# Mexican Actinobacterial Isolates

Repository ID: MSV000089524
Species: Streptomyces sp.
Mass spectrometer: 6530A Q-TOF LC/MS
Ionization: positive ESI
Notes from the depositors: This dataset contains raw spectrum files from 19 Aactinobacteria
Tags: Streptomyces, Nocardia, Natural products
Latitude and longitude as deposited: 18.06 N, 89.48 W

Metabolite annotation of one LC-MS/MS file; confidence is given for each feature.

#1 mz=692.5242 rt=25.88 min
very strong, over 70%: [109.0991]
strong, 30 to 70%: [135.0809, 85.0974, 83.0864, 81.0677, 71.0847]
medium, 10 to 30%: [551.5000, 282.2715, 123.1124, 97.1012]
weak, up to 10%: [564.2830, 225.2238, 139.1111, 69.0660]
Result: Ion formula C37H75NO8P+; adduct and structure open. Confidence 0.98.
Fragment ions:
m/z 71.0847 C5H11+
m/z 83.0864 C6H11+
m/z 97.1012 C7H13+
m/z 109.0991 C8H13+
m/z 135.0809 C9H11O+
m/z 139.1111 C9H15O+
m/z 551.5000 C35H67O4+

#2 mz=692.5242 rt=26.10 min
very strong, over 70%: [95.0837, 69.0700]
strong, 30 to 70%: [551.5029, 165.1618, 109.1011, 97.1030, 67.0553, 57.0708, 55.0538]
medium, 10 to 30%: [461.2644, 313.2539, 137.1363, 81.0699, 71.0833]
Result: Level 3: PE 32:0 | C37H74NO8P | [M+H]+.
Fragment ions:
m/z 55.0538 C4H7+
m/z 57.0708 C4H9+
m/z 67.0553 C5H7+
m/z 69.0700 C5H9+
m/z 81.0699 C6H9+
m/z 95.0837 C7H11+
m/z 109.1011 C8H13+
m/z 165.1618 C12H21+
m/z 313.2539 C22H33O+
m/z 551.5029 C35H67O4+

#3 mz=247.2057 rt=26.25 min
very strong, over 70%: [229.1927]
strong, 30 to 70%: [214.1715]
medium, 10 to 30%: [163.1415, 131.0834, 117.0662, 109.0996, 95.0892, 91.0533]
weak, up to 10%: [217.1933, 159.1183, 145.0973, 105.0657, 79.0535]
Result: Tentative composition C17H27O+. Confidence 0.88.
Fragment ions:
m/z 79.0535 C6H7+
m/z 91.0533 C7H7+
m/z 109.0996 C8H13+
m/z 131.0834 C10H11+
m/z 159.1183 C12H15+ (loss of C5H12O)
m/z 217.1933 C16H25+ (loss of CH2O)
m/z 229.1927 C17H25+ (loss of H2O)

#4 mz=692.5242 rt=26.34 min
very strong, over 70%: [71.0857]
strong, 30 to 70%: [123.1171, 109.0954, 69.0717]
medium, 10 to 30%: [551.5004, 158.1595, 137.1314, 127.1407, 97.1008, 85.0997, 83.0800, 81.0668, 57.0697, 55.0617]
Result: Ion formula C37H75NO8P+; adduct and structure open. Confidence 0.97.
Fragment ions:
m/z 57.0697 C4H9+
m/z 71.0857 C5H11+
m/z 85.0997 C6H13+
m/z 97.1008 C7H13+
m/z 123.1171 C9H15+
m/z 137.1314 C10H17+
m/z 551.5004 C35H67O4+

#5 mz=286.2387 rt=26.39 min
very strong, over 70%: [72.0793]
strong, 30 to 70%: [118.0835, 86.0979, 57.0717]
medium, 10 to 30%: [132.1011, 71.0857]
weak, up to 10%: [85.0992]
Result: Ion formula C16H32NO3+; adduct and structure open. Confidence 1.00.
Fragment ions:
m/z 57.0717 C4H9+
m/z 71.0857 C5H11+
m/z 72.0793 C4H10N+
m/z 85.0992 C6H13+
m/z 86.0979 C5H12N+
m/z 132.1011 C6H14NO2+

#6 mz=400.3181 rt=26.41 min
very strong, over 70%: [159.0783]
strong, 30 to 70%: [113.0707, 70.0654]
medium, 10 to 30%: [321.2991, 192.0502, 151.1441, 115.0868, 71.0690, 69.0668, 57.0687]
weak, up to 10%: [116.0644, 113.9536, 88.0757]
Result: C21H42N3O4+; most likely C21H41N3O4 as [M+H]+. No structure assigned. Confidence 0.93.
Fragment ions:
m/z 57.0687 C4H9+
m/z 70.0654 C4H8N+
m/z 88.0757 C4H10NO+
m/z 113.0707 C5H9N2O+
m/z 115.0868 C5H11N2O+

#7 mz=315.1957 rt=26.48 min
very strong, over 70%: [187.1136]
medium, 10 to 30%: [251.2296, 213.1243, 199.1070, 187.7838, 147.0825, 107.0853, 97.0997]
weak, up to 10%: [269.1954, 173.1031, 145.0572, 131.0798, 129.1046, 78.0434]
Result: C20H27O3+; most likely C20H26O3 as [M+H]+. No structure assigned. Confidence 0.96.
Ranked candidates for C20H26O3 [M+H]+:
CC(C)c1ccc2c(c1)C(=O)CC1C(C)(C(=O)O)CCCC21C, p=39%
12-Oxograndiflorenic acid, C=C1CC23CCC4C(C)(C(=O)O)CCCC4(C)C2=CC(=O)C1C3, p=4%
none of these, p=57%
Fragment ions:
m/z 97.0997 C7H13+
m/z 107.0853 C8H11+
m/z 187.1136 C13H15O+

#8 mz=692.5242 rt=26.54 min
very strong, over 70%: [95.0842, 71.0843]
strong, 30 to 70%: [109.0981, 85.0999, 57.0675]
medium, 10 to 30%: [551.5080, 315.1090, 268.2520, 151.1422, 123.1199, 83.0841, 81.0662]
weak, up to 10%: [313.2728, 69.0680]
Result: Ion formula C37H75NO8P+; adduct and structure open. Confidence 1.00.
Fragment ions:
m/z 69.0680 C5H9+
m/z 71.0843 C5H11+
m/z 83.0841 C6H11+
m/z 85.0999 C6H13+
m/z 95.0842 C7H11+
m/z 313.2728 C19H37O3+
m/z 551.5080 C35H67O4+

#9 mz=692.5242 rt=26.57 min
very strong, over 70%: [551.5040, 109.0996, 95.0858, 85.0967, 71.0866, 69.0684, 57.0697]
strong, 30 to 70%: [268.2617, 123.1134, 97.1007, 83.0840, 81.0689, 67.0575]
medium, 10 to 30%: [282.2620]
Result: Lipid: PE 32:0 (C37H74NO8P, [M+H]+). Only the total of carbons and double bonds is known.
Fragment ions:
m/z 57.0697 C4H9+
m/z 69.0684 C5H9+
m/z 71.0866 C5H11+
m/z 81.0689 C6H9+
m/z 83.0840 C6H11+
m/z 95.0858 C7H11+
m/z 97.1007 C7H13+
m/z 109.0996 C8H13+
m/z 268.2617 C17H34NO+
m/z 551.5040 C35H67O4+

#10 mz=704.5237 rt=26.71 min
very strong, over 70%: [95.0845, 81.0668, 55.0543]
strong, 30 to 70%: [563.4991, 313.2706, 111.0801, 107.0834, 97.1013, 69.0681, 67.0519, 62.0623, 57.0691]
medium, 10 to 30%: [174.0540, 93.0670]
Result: [M+H]+ of PE 33:1, C38H74NO8P (rule-based lipid annotation). Sum composition; the individual chains are not resolved.
Fragment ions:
m/z 55.0543 C4H7+
m/z 57.0691 C4H9+
m/z 69.0681 C5H9+
m/z 95.0845 C7H11+
m/z 97.1013 C7H13+
m/z 111.0801 C7H11O+
m/z 313.2706 C19H37O3+
m/z 563.4991 C36H67O4+

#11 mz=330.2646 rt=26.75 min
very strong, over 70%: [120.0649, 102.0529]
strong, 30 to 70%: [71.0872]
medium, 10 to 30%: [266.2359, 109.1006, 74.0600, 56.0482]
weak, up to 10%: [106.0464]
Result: C18H36NO4+; most likely C18H35NO4 as [M+H]+. No structure assigned. Confidence 0.97.
Ranked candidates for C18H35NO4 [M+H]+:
2-[2-hydroxyethyl(tetradecanoyl)amino]acetic acid, CCCCCCCCCCCCCC(=O)N(CCO)CC(=O)O, p=43%
Thr-C14:0, CCCCCCCCCCCCCC(=O)NC(C(=O)O)C(C)O, p=5%
none of these, p=52%
Fragment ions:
m/z 56.0482 C3H6N+
m/z 71.0872 C5H11+
m/z 74.0600 C3H8NO+
m/z 109.1006 C8H13+
m/z 120.0649 C4H10NO3+

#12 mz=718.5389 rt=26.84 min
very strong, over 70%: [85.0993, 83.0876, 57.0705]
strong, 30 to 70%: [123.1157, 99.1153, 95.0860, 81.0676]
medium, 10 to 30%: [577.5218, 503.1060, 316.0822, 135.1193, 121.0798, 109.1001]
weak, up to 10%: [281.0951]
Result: Ion formula C39H77NO8P+; adduct and structure open. Confidence 0.99.
Fragment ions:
m/z 57.0705 C4H9+
m/z 85.0993 C6H13+
m/z 95.0860 C7H11+
m/z 99.1153 C7H15+
m/z 109.1001 C8H13+
m/z 123.1157 C9H15+
m/z 577.5218 C37H69O4+

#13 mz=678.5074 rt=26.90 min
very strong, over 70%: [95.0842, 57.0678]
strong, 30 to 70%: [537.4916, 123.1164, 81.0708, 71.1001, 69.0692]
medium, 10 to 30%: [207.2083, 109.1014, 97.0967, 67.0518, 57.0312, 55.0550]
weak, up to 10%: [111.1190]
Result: phosphatidylethanolamine; PE 31:0; C36H72NO8P; [M+H]+.
Fragment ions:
m/z 55.0550 C4H7+
m/z 69.0692 C5H9+
m/z 81.0708 C6H9+
m/z 95.0842 C7H11+
m/z 109.1014 C8H13+
m/z 123.1164 C9H15+
m/z 207.2083 C15H27+
m/z 537.4916 C34H65O4+

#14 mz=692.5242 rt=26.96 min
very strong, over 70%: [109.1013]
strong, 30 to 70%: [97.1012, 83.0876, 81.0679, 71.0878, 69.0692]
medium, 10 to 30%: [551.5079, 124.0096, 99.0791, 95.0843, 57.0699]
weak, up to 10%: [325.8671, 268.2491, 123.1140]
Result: Ion formula C37H75NO8P+; adduct and structure open. Class: Glycerophospholipids. Confidence 1.00.
Fragment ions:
m/z 57.0699 C4H9+
m/z 69.0692 C5H9+
m/z 81.0679 C6H9+
m/z 95.0843 C7H11+
m/z 97.1012 C7H13+
m/z 99.0791 C6H11O+
m/z 109.1013 C8H13+
m/z 551.5079 C35H67O4+

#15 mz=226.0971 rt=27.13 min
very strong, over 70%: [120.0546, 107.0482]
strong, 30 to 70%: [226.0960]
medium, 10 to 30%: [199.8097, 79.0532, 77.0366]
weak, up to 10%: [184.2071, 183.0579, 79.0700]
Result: Best structure, with high confidence: Drometrizole, Cc1ccc(O)c(-n2nc3ccccc3n2)c1 (C13H11N3O, [M+H]+). Class: Azoles. Confidence 0.93.
Ranked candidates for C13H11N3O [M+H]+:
Drometrizole, Cc1ccc(O)c(-n2nc3ccccc3n2)c1, p=93%
none of these, p=7%
Fragment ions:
m/z 77.0366 C6H5+ phenyl
m/z 79.0532 C6H7+
m/z 107.0482 C7H7O+ from *c1cc(C)ccc1O
m/z 120.0546 C6H6N3+ from *n1nc2ccccc2n1
m/z 226.0960 C13H12N3O+ precursor

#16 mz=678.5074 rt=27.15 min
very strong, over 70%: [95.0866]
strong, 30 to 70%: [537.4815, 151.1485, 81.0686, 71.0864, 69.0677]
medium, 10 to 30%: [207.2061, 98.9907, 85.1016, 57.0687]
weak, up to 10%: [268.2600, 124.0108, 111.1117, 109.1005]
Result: PE 31:0, C36H72NO8P, [M+H]+; phosphatidylethanolamine by its class-specific fragments. Sum composition; the individual chains are not resolved.
Fragment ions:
m/z 57.0687 C4H9+
m/z 71.0864 C5H11+
m/z 81.0686 C6H9+
m/z 85.1016 C6H13+
m/z 95.0866 C7H11+
m/z 109.1005 C8H13+
m/z 151.1485 C11H19+
m/z 268.2600 C17H34NO+

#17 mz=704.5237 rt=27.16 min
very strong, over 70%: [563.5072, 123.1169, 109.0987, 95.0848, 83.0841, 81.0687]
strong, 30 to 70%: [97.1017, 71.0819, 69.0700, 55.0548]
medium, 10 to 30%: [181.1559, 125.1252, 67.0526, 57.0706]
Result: Fragments are those of a phosphatidylethanolamine. Mass fits PE 33:1, C38H74NO8P, as [M+H]+. Only the total of carbons and double bonds is known.
Fragment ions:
m/z 55.0548 C4H7+
m/z 57.0706 C4H9+
m/z 67.0526 C5H7+
m/z 69.0700 C5H9+
m/z 81.0687 C6H9+
m/z 83.0841 C6H11+
m/z 95.0848 C7H11+
m/z 97.1017 C7H13+
m/z 123.1169 C9H15+
m/z 563.5072 C36H67O4+

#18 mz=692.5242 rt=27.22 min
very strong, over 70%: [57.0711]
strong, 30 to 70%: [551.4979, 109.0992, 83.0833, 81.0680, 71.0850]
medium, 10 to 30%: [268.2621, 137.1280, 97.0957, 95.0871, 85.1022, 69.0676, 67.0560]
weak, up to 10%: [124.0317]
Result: Lipid: PE 32:0 (C37H74NO8P, [M+H]+).
Fragment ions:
m/z 57.0711 C4H9+
m/z 67.0560 C5H7+
m/z 71.0850 C5H11+
m/z 81.0680 C6H9+
m/z 85.1022 C6H13+
m/z 95.0871 C7H11+
m/z 109.0992 C8H13+
m/z 268.2621 C17H34NO+

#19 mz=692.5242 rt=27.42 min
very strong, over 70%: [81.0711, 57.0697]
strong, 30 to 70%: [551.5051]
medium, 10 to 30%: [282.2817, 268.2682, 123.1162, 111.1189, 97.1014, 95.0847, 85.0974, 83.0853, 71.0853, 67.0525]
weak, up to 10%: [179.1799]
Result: phosphatidylethanolamine; PE 32:0; C37H74NO8P; [M+H]+.
Fragment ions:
m/z 57.0697 C4H9+
m/z 67.0525 C5H7+
m/z 71.0853 C5H11+
m/z 81.0711 C6H9+
m/z 83.0853 C6H11+
m/z 95.0847 C7H11+
m/z 97.1014 C7H13+
m/z 123.1162 C9H15+
m/z 179.1799 C13H23+
m/z 282.2817 C18H36NO+
m/z 551.5051 C35H67O4+

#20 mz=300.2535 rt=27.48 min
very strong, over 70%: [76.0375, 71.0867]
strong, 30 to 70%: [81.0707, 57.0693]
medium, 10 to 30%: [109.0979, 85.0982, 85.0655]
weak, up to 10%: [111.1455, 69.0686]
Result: C17H34NO3+; most likely C17H33NO3 as [M+H]+. No structure assigned. Confidence 0.93.
Fragment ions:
m/z 57.0693 C4H9+
m/z 69.0686 C5H9+
m/z 71.0867 C5H11+
m/z 76.0375 C2H6NO2+
m/z 81.0707 C6H9+
m/z 85.0655 C5H9O+

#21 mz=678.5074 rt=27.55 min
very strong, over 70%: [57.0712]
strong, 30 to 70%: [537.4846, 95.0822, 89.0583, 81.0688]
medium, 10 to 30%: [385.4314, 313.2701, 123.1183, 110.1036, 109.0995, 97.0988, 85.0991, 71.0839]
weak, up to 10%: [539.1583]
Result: Lipid: PE 31:0 (C36H72NO8P, [M+H]+). Sum composition; the individual chains are not resolved.
Fragment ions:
m/z 57.0712 C4H9+
m/z 71.0839 C5H11+
m/z 81.0688 C6H9+
m/z 109.0995 C8H13+
m/z 123.1183 C9H15+
m/z 313.2701 C19H37O3+
m/z 537.4846 C34H65O4+

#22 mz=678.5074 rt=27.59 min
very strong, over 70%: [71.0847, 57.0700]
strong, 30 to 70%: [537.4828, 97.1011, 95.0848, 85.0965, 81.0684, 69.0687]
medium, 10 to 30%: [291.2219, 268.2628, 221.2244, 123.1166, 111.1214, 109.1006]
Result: phosphatidylethanolamine; PE 31:0; C36H72NO8P; [M+H]+. Only the total of carbons and double bonds is known.
Fragment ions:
m/z 57.0700 C4H9+
m/z 69.0687 C5H9+
m/z 71.0847 C5H11+
m/z 81.0684 C6H9+
m/z 95.0848 C7H11+
m/z 97.1011 C7H13+
m/z 109.1006 C8H13+
m/z 123.1166 C9H15+
m/z 221.2244 C16H29+
m/z 268.2628 C17H34NO+
m/z 537.4828 C34H65O4+

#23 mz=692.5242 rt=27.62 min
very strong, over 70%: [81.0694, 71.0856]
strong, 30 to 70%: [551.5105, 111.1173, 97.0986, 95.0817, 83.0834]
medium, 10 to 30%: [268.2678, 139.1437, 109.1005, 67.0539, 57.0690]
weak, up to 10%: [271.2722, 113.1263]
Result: Level 3: PE 32:0 | C37H74NO8P | [M+H]+. Sum composition; the individual chains are not resolved.
Fragment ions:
m/z 57.0690 C4H9+
m/z 67.0539 C5H7+
m/z 71.0856 C5H11+
m/z 81.0694 C6H9+
m/z 109.1005 C8H13+
m/z 111.1173 C8H15+

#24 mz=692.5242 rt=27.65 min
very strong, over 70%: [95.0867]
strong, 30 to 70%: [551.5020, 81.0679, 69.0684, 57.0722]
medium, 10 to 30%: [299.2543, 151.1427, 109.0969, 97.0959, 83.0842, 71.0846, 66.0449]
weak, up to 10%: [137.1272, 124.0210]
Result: Fragments are those of a phosphatidylethanolamine. Mass fits PE 32:0, C37H74NO8P, as [M+H]+. Sum composition; the individual chains are not resolved.
Fragment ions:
m/z 69.0684 C5H9+
m/z 71.0846 C5H11+
m/z 81.0679 C6H9+
m/z 83.0842 C6H11+
m/z 95.0867 C7H11+
m/z 299.2543 C18H35O3+
m/z 551.5020 C35H67O4+

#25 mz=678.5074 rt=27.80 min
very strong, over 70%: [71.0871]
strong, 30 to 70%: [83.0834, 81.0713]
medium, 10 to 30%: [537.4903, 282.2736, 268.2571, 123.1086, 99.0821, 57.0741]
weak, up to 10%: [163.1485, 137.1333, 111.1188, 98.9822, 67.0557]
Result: Ion formula C36H73NO8P+; adduct and structure open. Class: Glycerophospholipids. Confidence 1.00.
Fragment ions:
m/z 67.0557 C5H7+
m/z 71.0871 C5H11+
m/z 81.0713 C6H9+
m/z 98.9822 H4O4P+
m/z 99.0821 C6H11O+
m/z 137.1333 C10H17+
m/z 163.1485 C12H19+
m/z 537.4903 C34H65O4+

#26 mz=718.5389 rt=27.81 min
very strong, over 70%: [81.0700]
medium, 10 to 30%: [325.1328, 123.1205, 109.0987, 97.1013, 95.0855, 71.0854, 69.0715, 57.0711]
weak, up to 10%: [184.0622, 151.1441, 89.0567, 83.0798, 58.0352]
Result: Ion formula C39H77NO8P+; adduct and structure open. Confidence 0.99.
Fragment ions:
m/z 57.0711 C4H9+
m/z 69.0715 C5H9+
m/z 71.0854 C5H11+
m/z 81.0700 C6H9+
m/z 95.0855 C7H11+
m/z 97.1013 C7H13+
m/z 184.0622 C8H10NO4+

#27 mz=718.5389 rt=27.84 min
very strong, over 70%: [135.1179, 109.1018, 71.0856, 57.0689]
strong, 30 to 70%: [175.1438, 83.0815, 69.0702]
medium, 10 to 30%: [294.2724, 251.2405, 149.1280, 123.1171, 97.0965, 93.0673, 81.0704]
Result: Ion formula C39H77NO8P+; adduct and structure open. Confidence 0.99.
Fragment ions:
m/z 57.0689 C4H9+
m/z 69.0702 C5H9+
m/z 71.0856 C5H11+
m/z 81.0704 C6H9+
m/z 109.1018 C8H13+
m/z 123.1171 C9H15+
m/z 135.1179 C10H15+

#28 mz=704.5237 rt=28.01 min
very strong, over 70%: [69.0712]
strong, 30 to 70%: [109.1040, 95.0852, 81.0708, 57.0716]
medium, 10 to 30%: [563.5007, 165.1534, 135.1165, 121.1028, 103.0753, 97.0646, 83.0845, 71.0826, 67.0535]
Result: Ion formula C38H75NO8P+; adduct and structure open. Class: Glycerophospholipids. Confidence 1.00.
Fragment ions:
m/z 57.0716 C4H9+
m/z 67.0535 C5H7+
m/z 69.0712 C5H9+
m/z 81.0708 C6H9+
m/z 83.0845 C6H11+
m/z 95.0852 C7H11+
m/z 97.0646 C6H9O+
m/z 103.0753 C5H11O2+
m/z 121.1028 C9H13+
m/z 135.1165 C10H15+
m/z 563.5007 C36H67O4+

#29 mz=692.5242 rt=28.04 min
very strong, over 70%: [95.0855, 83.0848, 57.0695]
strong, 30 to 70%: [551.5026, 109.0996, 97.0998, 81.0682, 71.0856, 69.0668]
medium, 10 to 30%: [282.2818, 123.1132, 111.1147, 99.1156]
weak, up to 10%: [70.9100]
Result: phosphatidylethanolamine; PE 32:0; C37H74NO8P; [M+H]+. Sum composition; the individual chains are not resolved.
Fragment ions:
m/z 57.0695 C4H9+
m/z 71.0856 C5H11+
m/z 81.0682 C6H9+
m/z 83.0848 C6H11+
m/z 95.0855 C7H11+
m/z 97.0998 C7H13+
m/z 99.1156 C7H15+
m/z 109.0996 C8H13+
m/z 282.2818 C18H36NO+
m/z 551.5026 C35H67O4+

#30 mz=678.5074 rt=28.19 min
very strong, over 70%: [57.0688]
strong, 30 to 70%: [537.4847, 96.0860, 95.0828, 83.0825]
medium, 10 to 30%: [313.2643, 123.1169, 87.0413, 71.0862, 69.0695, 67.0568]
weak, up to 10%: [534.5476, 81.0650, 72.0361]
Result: Lipid: PE 31:0 (C36H72NO8P, [M+H]+). Sum composition; the individual chains are not resolved.
Fragment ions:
m/z 57.0688 C4H9+
m/z 69.0695 C5H9+
m/z 71.0862 C5H11+
m/z 123.1169 C9H15+
m/z 537.4847 C34H65O4+

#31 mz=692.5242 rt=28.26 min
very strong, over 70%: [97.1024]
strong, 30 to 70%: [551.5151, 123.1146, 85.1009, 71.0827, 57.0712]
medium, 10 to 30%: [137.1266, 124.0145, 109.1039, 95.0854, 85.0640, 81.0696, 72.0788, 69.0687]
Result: Ion formula C37H75NO8P+; adduct and structure open. Class: Glycerophospholipids. Confidence 0.97.
Fragment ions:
m/z 57.0712 C4H9+
m/z 69.0687 C5H9+
m/z 72.0788 C4H10N+
m/z 81.0696 C6H9+
m/z 85.0640 C5H9O+
m/z 85.1009 C6H13+
m/z 95.0854 C7H11+
m/z 97.1024 C7H13+
m/z 124.0145 C2H7NO3P+

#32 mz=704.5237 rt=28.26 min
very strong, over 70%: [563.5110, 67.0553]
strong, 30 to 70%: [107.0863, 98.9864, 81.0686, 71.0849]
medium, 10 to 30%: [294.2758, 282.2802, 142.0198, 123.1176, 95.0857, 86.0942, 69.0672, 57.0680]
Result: Lipid PE 33:1 (C38H74NO8P, [M+H]+); chains and positions are not fixed. Confidence 0.91.
Fragment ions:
m/z 57.0680 C4H9+
m/z 67.0553 C5H7+
m/z 71.0849 C5H11+
m/z 81.0686 C6H9+
m/z 95.0857 C7H11+
m/z 107.0863 C8H11+
m/z 123.1176 C9H15+
m/z 282.2802 C18H36NO+
m/z 294.2758 C19H36NO+
m/z 563.5110 C33H72O4P+

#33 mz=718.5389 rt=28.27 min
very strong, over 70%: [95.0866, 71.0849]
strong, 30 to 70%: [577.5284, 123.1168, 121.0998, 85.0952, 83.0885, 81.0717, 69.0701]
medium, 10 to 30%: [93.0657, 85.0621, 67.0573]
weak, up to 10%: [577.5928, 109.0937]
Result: Ion formula C39H77NO8P+; adduct and structure open. Class: Glycerophospholipids. Confidence 1.00.
Fragment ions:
m/z 69.0701 C5H9+
m/z 71.0849 C5H11+
m/z 95.0866 C7H11+
m/z 121.0998 C9H13+
m/z 123.1168 C9H15+
m/z 577.5284 C34H74O4P+
